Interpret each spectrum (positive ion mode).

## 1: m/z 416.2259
58.0653 18 C3H8N+
81.0697 10 C6H9+
84.0807 8 C5H10N+
89.0594 3
95.0854 3
102.0912 6 C5H12NO+
115.0386 7 C5H7O3+
123.1165 36
134.0961 5 C9H12N+
145.0491 20 C6H9O4+
159.0648 10 C7H11O4+
162.0759 4 C6H12NO4+
171.1486 3
181.1333 7
202.1070 100 C9H16NO4+
203.1102 7
216.1225 47 C10H18NO4+
217.1251 3
227.1383 16
228.1224 12 C11H18NO4+
228.1458 4
241.0416 5
242.0445 4
256.1811 3
312.1700 7
313.1725 4
385.1801 3
416.2268 48 precursor
What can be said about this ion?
C20H34NO8+; most likely C20H33NO8 as [M+H]+. No structure assigned. (p = 0.91). Eluted at 175 s.

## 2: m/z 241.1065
83.0489 7 C5H7O+
85.0282 5 C4H5O2+
95.0489 5 C6H7O+
109.0646 6 C7H9O+
111.0438 11 C6H7O2+
123.0802 5 C8H11O+
125.0594 6 C7H9O2+
129.0543 5 C6H9O3+
139.0387 10 C7H7O3+
139.0750 5 C8H11O2+
151.0749 12 C9H11O2+ loss of C3H6O3
153.0543 7 C8H9O3+ loss of C4H8O2
153.0906 12 C9H13O2+ loss of C3H4O3
155.0700 4 C8H11O3+ loss of C4H6O2
163.0750 5 C10H11O2+ loss of C2H6O3
163.0985 4
167.0699 44 C9H11O3+ loss of C3H6O2
179.0699 10 C10H11O3+ loss of C2H6O2
181.0854 15 C10H13O3+ loss of C2H4O2
195.1010 6 C11H15O3+ loss of CH2O2
196.0727 10 C10H12O4+•
196.1326 4
197.0804 59 C10H13O4+ loss of C2H4O
199.1156 5
209.0802 5 C11H13O4+ loss of CH4O
213.1017 8
223.0963 15 C12H15O4+ loss of H2O
241.1067 100 precursor
Best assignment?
C12H17O5+; most likely C12H16O5 as [M+H]+. No structure assigned. (p = 0.95). Eluted at 179 s.
Chance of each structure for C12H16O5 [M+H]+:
- COc1cc(=O)oc(C=CC(O)C(C)O)c1C (in silico): 9%
- COc1cc(C=CC(O)C(C)O)oc(=O)c1C (in silico): 6%
- other: 85%

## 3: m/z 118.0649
53.0388 13 C4H5+ loss of C4H3N
55.0544 5
57.0700 7
58.0653 7
58.0734 2
59.0730 8
60.0445 10
72.0441 2
72.0807 34
91.0540 97 C7H7+ loss of HCN
95.0489 32
100.0757 2
100.1120 5
105.0443 4
115.0538 8
118.0649 100 precursor
Identity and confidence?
Composition C8H8N+; not identified further. (p = 1.00). Eluted at 179 s.

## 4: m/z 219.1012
131.0489 78 C9H7O+ loss of C4H8O2
131.0850 2
132.0522 4
145.1008 3
149.0594 2
155.0851 2
173.0957 100 C12H13O+ loss of CH2O2
174.0991 8
177.0541 7 C10H9O3+ loss of C3H6
219.1007 31 precursor
Which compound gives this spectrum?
Composition C13H15O3+; not identified further. (p = 1.00). Eluted at 182 s.

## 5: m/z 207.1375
71.0490 70 C4H7O+
79.0541 33 C6H7+
81.0697 29 C6H9+
84.9595 65
91.0540 29 C7H7+
93.0697 33 C7H9+
95.0489 18 C6H7O+
95.0853 27 C7H11+
97.0646 84 C6H9O+
105.0697 44 C8H9+
107.0853 66 C8H11+
108.0441 25
109.0646 21 C7H9O+ loss of C6H10O
119.0853 61 C9H11+ loss of C4H8O2
120.0805 26
121.0645 37 C8H9O+ loss of C5H10O
123.0801 56 C8H11O+ loss of C5H8O
133.1009 34 C10H13+ loss of C3H6O2
143.0852 22 C11H11+ loss of C2H8O2
143.9965 36
145.1009 26 C11H13+ loss of C2H6O2
147.0801 36 C10H11O+ loss of C3H8O
147.1165 39 C11H15+ loss of C2H4O2
161.0956 27 C11H13O+ loss of C2H6O
161.1321 38 C12H17+ loss of CH2O2
171.1164 21 C13H15+ loss of 2 H2O
189.1269 45 C13H17O+ loss of H2O
207.1371 100 precursor
What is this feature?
Precursor ion composition C13H19O2+; no structure assigned. Eluted at 182 s.

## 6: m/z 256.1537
81.0698 3
83.0853 3
86.0598 8
102.0911 2
107.0853 17 C8H11+
123.1167 2
125.0958 100 C8H13O+
126.0991 5
151.0724 23
153.0906 6 C9H13O2+
163.0724 6
165.0880 24
171.1012 11 C9H15O3+ loss of C4H7NO
195.0987 7
211.0961 5 C11H15O4+ loss of C2H7N
239.1274 3
256.1526 7 precursor
Identity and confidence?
C13H22NO4+; most likely C13H18O4 as [M+NH4]+. No structure assigned. (p = 0.97). Eluted at 183 s.

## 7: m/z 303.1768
113.0594 9 C6H9O2+
130.0649 12
165.0879 100 C6H9N6+
166.0924 3
195.0985 70
196.1021 3
241.1401 3
271.1505 2
Best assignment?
Composition C11H23N6O4+; not identified further. (p = 0.90). Eluted at 184 s.

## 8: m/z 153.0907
65.0385 3
67.0542 30 C5H7+ loss of C4H6O2
69.0334 2
71.0490 8 C4H7O+ loss of C5H6O
79.0541 13 C6H7+ loss of C3H6O2
81.0697 7 C6H9+ loss of C3H4O2
83.0489 14 C5H7O+ loss of C4H6O
91.0540 3
93.0333 9 C6H5O+ loss of C3H8O
93.0697 16 C7H9+ loss of C2H4O2
95.0489 5 C6H7O+ loss of C3H6O
97.0646 7 C6H9O+ loss of C3H4O
107.0489 7 C7H7O+ loss of C2H6O
107.0853 46 C8H11+ loss of CH2O2
108.0885 3
109.0646 4
109.1010 3
110.0598 18
111.0438 100 C6H7O2+ loss of C3H6
111.0800 8 C7H11O+ loss of C2H2O
112.0471 4
125.0231 2
125.0594 13 C7H9O2+ loss of C2H4
125.0958 6 C8H13O+ loss of CO
135.0438 7
135.0801 19 C9H11O+ loss of H2O
136.0387 3
153.0906 33 precursor
What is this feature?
Composition C9H13O2+; not identified further. (p = 1.00). Eluted at 189 s.

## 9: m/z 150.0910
55.0181 2 C3H3O+ loss of C6H9N
67.0542 3 C5H7+ loss of C4H5NO
79.0540 5 C6H7+ loss of C3H5NO
80.0493 3 C5H6N+ loss of C4H6O
81.0697 5 C6H9+ loss of C3H3NO
83.0489 2 C5H7O+ loss of C4H5N
84.0556 2
91.0540 5 C7H7+ loss of C2H5NO
93.0697 8 C7H9+ loss of C2H3NO
95.0489 4 C6H7O+ loss of C3H5N
95.0853 7 C7H11+ loss of C2HNO
105.0697 19 C8H9+ loss of CH3NO
106.0649 18 C7H8N+ loss of C2H4O
107.0490 2 C7H7O+ loss of C2H5N
107.0853 5 C8H11+ loss of HNCO
108.0442 3 C6H6NO+ loss of C3H6
109.0645 4 C7H9O+ loss of C2H3N
121.0643 2 C8H9O+ loss of CH3N
121.1008 2
122.0962 7 C8H12N+ loss of CO
123.0438 2
123.0801 7 C8H11O+ loss of HCN
128.0190 2
131.0853 2
132.0802 2 C9H10N+ loss of H2O
133.0646 4 C9H9O+ loss of NH3
133.1009 2
150.0909 100 precursor
What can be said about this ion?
Composition C9H12NO+; not identified further. (p = 0.99). Eluted at 189 s.

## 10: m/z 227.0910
55.0180 9 C3H3O+
71.0490 3
93.0697 4 C7H9+
97.0646 3
107.0853 2
121.0645 4 C8H9O+
139.0386 7 C7H7O3+ loss of C4H8O2
149.0593 6 C9H9O2+ loss of C2H6O3
149.0957 2
150.0909 25
151.0943 4
163.1112 4
165.0900 5 C10H13O2+ loss of CH2O3
167.0698 6 C9H11O3+ loss of C2H4O2
167.1061 4
168.0472 3
168.1008 2
180.1013 3
181.0855 15 C10H13O3+ loss of CH2O2
191.1059 4
209.0802 100 C11H13O4+ loss of H2O
209.1158 3
210.0836 6
227.0911 12 precursor
Annotation?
Composition C11H15O5+; not identified further. (p = 1.00). Eluted at 190 s.

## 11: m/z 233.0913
60.0445 1 C2H6NO+
80.0493 1 C5H6N+
93.0697 1 C7H9+
95.0853 1
109.1010 2
112.0753 3 C6H10NO+
120.0808 1 C8H10N+
121.0757 3 C7H9N2+
130.0651 1 C9H8N+
139.0863 12
140.0702 1 C7H10NO2+ loss of C5H3NO
146.0597 3 C9H8NO+ loss of C3H5NO2
159.0913 16 C10H11N2+ loss of C2H2O3
160.0947 1
161.1069 2 C10H13N2+ loss of C2O3
172.1321 1
174.0907 1 C11H12NO+ loss of CHNO2
174.1268 1
177.0898 2 C11H13O2+ loss of CN2O
187.0866 7 C11H11N2O+ loss of CH2O2
189.1019 4 C11H13N2O+ loss of CO2
191.0687 1
205.0848 2
214.1437 1
215.0823 5
216.1014 2
216.1353 1
233.0919 100 precursor
What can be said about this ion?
C12H13N2O3+; most likely C12H12N2O3 as [M+H]+. No structure assigned. (p = 0.86). Eluted at 191 s.

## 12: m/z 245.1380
55.0544 17 C4H7+
57.0336 15 C3H5O+
67.0542 13 C5H7+
69.0334 6 C4H5O+
69.0698 4 C5H9+
70.0651 5
71.0490 5 C4H7O+
79.0540 7 C6H7+
81.0697 8 C6H9+
83.0853 24 C6H11+
93.0697 6 C7H9+
97.1010 76 C7H13+
98.1043 3
107.0853 21 C8H11+
109.1009 4 C8H13+
111.0802 3 C7H11O+
120.0805 7
123.0801 3
125.0958 100 C8H13O+
126.0992 5
135.0801 9 C9H11O+
143.1063 7
153.0906 7 C9H13O2+ loss of C3H8O3
171.1011 13 C9H15O3+ loss of C3H6O2
189.1116 88 C9H17O4+ loss of C3H4O
190.1150 5
227.1270 16
245.1378 73 precursor
What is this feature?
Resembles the [M+H]+ spectrum of Diethyl 2-methyl-3-oxosuccinate (CCOC(=O)C(=O)C(C)C(=O)OCC, m/z 203.0914); the precursor differs by +C3H6. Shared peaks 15, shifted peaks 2. That gives C12H20O5 ([M+H]+). Treat the relationship as a lead only. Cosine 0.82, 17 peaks. Eluted at 194 s.

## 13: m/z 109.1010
53.0388 23 C4H5+ loss of C4H8
55.0544 6 C4H7+ loss of C4H6
65.0386 2
67.0542 89 C5H7+ loss of C3H6
68.0575 4
69.0698 4
77.9985 4
79.0540 7 C6H7+ loss of C2H6
81.0333 19
81.0697 33 C6H9+ loss of C2H4
86.0061 3
87.0038 50
96.0090 6
107.0853 4
109.1009 100 precursor
What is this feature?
Composition C8H13+; not identified further. (p = 1.00). Eluted at 196 s.

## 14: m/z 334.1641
67.0542 3
75.0439 3
79.0540 9 C6H7+
81.0333 6 C5H5O+
81.0696 4
83.0489 8 C5H7O+
91.0539 4
93.0696 7 C7H9+
95.0489 16 C6H7O+
97.0282 4 C5H5O2+
105.0696 11 C8H9+
107.0488 7 C7H7O+
109.0645 5 C7H9O+
121.0644 100 C8H9O+
122.0677 4
123.0437 4
133.0644 13 C9H9O+
135.0437 5 C8H7O2+
135.0800 7 C9H11O+
138.0909 4
161.0592 12 C10H9O2+
163.0721 13
164.0697 7 C9H10NO2+
195.0984 3
239.1244 5
293.0573 4
316.1529 5 C18H22NO4+ loss of H2O
334.1629 14 precursor
What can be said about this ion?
Composition C18H24NO5+; not identified further. (p = 1.00). Eluted at 197 s.

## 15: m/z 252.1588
59.0493 3 C3H7O+
81.0698 1
133.1009 1
150.0908 1
174.1272 2
179.0695 1
189.0902 1
192.1010 1
206.1534 37 C13H20NO+ loss of CH2O2
207.1572 3
216.1376 1
233.1279 1
234.1482 51 C14H20NO2+ loss of H2O
235.1516 4
252.1587 100 precursor
Identity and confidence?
Composition C14H22NO3+; not identified further. (p = 1.00). Eluted at 197 s.

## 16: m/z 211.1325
57.0701 39 C4H9+ (*C=CCC)
69.0698 17 C5H9+ (*CC=CCC)
71.0491 9 C4H7O+
81.0697 15 C6H9+
85.0646 13 C5H9O+
91.0540 14 C7H7+
93.0697 16 C7H9+
95.0489 9 C6H7O+
95.0853 10 C7H11+
105.0697 15 C8H9+
107.0853 13 C8H11+
109.0646 19 C7H9O+
109.1010 8 C8H13+
119.0853 12 C9H11+ loss of C3H8O3
123.1165 7
133.1009 100 C10H13+ loss of C2H6O3
137.0595 33 C8H9O2+ loss of C4H10O
141.0544 18 C7H9O3+ (*C1C(=O)CCC1CC(=O)O)
147.1165 43 C11H15+ loss of CH2O2 + H2O
151.0752 9 C9H11O2+ loss of C3H8O
151.1114 73 C10H15O+ (*C1CCC(=O)C1CC=CCC)
155.0699 28 C8H11O3+ (*CC1C(=O)CCC1CC(=O)O)
165.1269 21 C11H17O+ loss of CH2O2
170.0807 21
175.1113 25 C12H15O+ loss of 2 H2O
193.0493 11
193.1218 57 C12H17O2+ loss of H2O
211.1294 31
Annotation?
[M+H]+, C12H18O3, CCC=CCC1C(=O)CCC1CC(=O)O, Jasmonic acid [level 2]. Eluted at 198 s.

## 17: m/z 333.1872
121.0645 8 C8H9O+
163.0722 100 C6H7N6+
164.0767 3
165.0878 13 C6H9N6+
177.0878 9 C7H9N6+
195.0985 18
207.0984 5
225.1089 34
226.1116 2
239.1245 10 C9H15N6O2+ loss of C3H10O3
271.1501 2
What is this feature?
C12H25N6O5+; most likely C12H24N6O5 as [M+H]+. No structure assigned. (p = 0.98). Eluted at 200 s.
Chance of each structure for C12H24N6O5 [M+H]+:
- COCN(COC)c1nc(NCO)nc(N(COC)COC)n1: 47%
- COCNc1nc(N(CO)COC)nc(N(COC)COC)n1: 30%
- other: 23%

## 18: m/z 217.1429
55.0544 4
67.0541 4 C5H7+
69.0698 4
71.0490 5 C4H7O+
79.0540 6 C6H7+
81.0697 26 C6H9+
83.0489 3
93.0696 5 C7H9+
95.0853 27 C7H11+
97.1009 17 C7H13+
99.0802 16 C6H11O+
107.0852 40 C8H11+
109.1009 8 C8H13+
111.0801 3
113.0958 4
121.1009 5
123.0802 5 C8H11O+ loss of C3H10O3
125.0958 97 C8H13O+ loss of C3H8O3
126.0992 5
135.1164 11 C10H15+ loss of CH6O4
143.1063 100 C8H15O2+ loss of C3H6O2
144.1096 5
153.1269 16 C10H17O+ loss of CH2O2 + H2O
163.1112 6 C11H15O+ loss of 3 H2O
172.0751 5
176.9714 3
181.1218 23 C11H17O2+ loss of 2 H2O
199.1323 29 C11H19O3+ loss of H2O
What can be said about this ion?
C11H21O4+; most likely C11H20O4 as [M+H]+. No structure assigned. (p = 0.97). Eluted at 201 s.

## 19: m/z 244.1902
60.0445 8 C2H6NO+
69.0698 10 C5H9+
81.0697 16 C6H9+
83.0852 13 C6H11+
93.0697 16 C7H9+
95.0853 20 C7H11+
97.1010 23 C7H13+
98.0962 27 C6H12N+
107.0853 47 C8H11+
109.1009 13 C8H13+
111.0801 9 C7H11O+
114.0911 8 C6H12NO+
121.1009 26
123.1165 11
125.0958 29 C8H13O+
130.0859 9 C6H12NO2+
137.1322 34 C10H17+
140.1066 41 C8H14NO+
149.1321 100 C11H17+ loss of C2H9NO3
166.1586 12 C11H20N+ loss of C2H6O3
185.0706 9
189.1116 27
196.1691 26 C12H22NO+ loss of CH4O2
201.1120 10
208.1688 15 C13H22NO+ loss of 2 H2O
226.1795 26 C13H24NO2+ loss of H2O
227.1270 10
244.1901 79 precursor
What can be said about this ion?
Composition C13H26NO3+; not identified further. (p = 0.99). Eluted at 203 s.

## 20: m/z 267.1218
67.0542 27 C5H7+
81.0697 6 C6H9+
95.0489 100 C6H7O+
95.0852 3
96.0522 3
97.0646 3
102.0911 5
105.0695 3
109.0645 3
113.0594 3
120.0806 4
123.1165 6
125.0592 4 C7H9O2+
136.0615 4
137.0594 60 C8H9O2+
153.0543 11 C8H9O3+
155.0699 28 C8H11O3+
162.0908 5
165.0903 3
202.1073 4
203.1062 5 C13H15O2+ loss of CH2O2 + H2O
206.1535 3
209.1164 3
222.1102 3
231.1010 4
249.1115 7 C14H17O4+ loss of H2O
250.1074 3
267.1206 24 precursor
What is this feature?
Composition C14H19O5+; not identified further. (p = 1.00). Eluted at 203 s.

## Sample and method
Organism: Alternaria
MS platform: Q Exactive
Study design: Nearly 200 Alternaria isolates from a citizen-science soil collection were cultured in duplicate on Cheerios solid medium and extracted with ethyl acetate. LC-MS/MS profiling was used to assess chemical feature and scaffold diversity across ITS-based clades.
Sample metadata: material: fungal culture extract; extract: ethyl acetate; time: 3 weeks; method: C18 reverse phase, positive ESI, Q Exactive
Dataset: Chemical and Genetic Fungal Diversity
